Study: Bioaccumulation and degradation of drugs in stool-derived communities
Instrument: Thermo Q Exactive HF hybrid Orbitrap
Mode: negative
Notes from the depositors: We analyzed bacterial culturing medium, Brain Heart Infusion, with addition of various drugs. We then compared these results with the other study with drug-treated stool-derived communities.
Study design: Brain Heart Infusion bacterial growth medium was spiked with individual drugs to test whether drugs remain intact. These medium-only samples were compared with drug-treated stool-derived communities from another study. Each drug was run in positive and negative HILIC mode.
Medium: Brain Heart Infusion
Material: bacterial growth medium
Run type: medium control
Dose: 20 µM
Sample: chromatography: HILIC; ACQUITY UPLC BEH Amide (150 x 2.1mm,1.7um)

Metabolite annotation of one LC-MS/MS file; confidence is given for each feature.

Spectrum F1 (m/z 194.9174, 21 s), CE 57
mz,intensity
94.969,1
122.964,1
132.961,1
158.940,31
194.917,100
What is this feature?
Ion C6H2Cl3O-, likely [M-H]- of C6H3Cl3O; structure open.
Chance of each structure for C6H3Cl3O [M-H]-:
- 2,4,5-Trichlorophenol, Oc1cc(Cl)c(Cl)cc1Cl 0.38
- 2,4,6-Trichlorophenol, Oc1c(Cl)cc(Cl)cc1Cl 0.08
- 2,3,4-trichlorophenol, Oc1ccc(Cl)c(Cl)c1Cl 0.06
- 2,3,5-trichlorophenol, Oc1cc(Cl)cc(Cl)c1Cl 0.04
- something else 0.44

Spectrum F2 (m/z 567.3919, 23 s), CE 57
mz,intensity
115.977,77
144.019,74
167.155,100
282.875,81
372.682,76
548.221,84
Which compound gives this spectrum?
Unassigned.

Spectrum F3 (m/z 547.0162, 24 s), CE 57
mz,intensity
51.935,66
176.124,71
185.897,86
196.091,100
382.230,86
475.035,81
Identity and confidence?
Not annotated.

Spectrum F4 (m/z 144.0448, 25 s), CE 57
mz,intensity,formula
65.997,1,C3NO- (loss of C6H6)
116.050,2,C8H6N- (loss of CO)
126.034,2,
142.029,1,
144.045,100,precursor
Annotation?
Ion C9H6NO-, likely [M-H]- of C9H7NO; structure open. Likely class: Indoles and derivatives.

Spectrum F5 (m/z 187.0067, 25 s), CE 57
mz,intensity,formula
79.956,22,
80.964,4,
107.049,100,C7H7O- (loss of SO3)
187.007,50,precursor
What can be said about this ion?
Ion formula C7H7O4S-; adduct and structure open. Likely class: Organic sulfuric acids and derivatives.

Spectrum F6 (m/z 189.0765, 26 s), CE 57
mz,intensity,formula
73.029,5,C3H5O2-
79.956,9,
87.008,5,C3H3O3-
99.081,73,C6H11O- (loss of C2H2O4)
107.049,13,C7H7O- (loss of CH6O4)
108.021,7,
109.029,80,C6H5O2- (loss of C2H8O3)
115.039,100,C5H7O3- (loss of C3H6O2)
127.076,22,C7H11O2- (loss of CH2O3)
189.076,86,precursor
Identity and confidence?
Ion formula C8H13O5-; adduct and structure open.

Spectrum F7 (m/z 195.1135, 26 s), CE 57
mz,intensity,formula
79.956,15,
84.045,3,
95.024,3,C4H3N2O-
108.032,16,
130.992,5,
137.035,62,C6H5N2O2- (loss of C4H10)
151.087,69,C8H11N2O- (loss of C2H4O)
167.002,2,
170.032,5,
195.113,100,precursor
What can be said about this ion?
Ion C10H15N2O2-, likely [M-H]- of C10H16N2O2; structure open.
Chance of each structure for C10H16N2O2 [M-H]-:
- CC(C)Cc1ncc(C(C)O)[nH]c1=O (in silico) 0.13
- CCC(C)c1ncc(C(C)O)[nH]c1=O (in silico) 0.05
- CC(C)Cc1cnc(C(C)O)c(=O)[nH]1 (in silico) 0.04
- something else 0.78

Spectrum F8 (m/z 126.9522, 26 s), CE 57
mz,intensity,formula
63.962,6,
79.956,100,
80.964,53,HO3S- (loss of CH2S)
126.952,33,precursor
What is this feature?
Ion CH3O3S2-, likely [M-H]- of CH4O3S2; structure open.
Chance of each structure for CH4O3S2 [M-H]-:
- sulfanylmethanesulfonic acid, O=S(=O)(O)CS 0.38
- sulfosulfanylmethane, CSS(=O)(=O)O 0.37
- something else 0.25
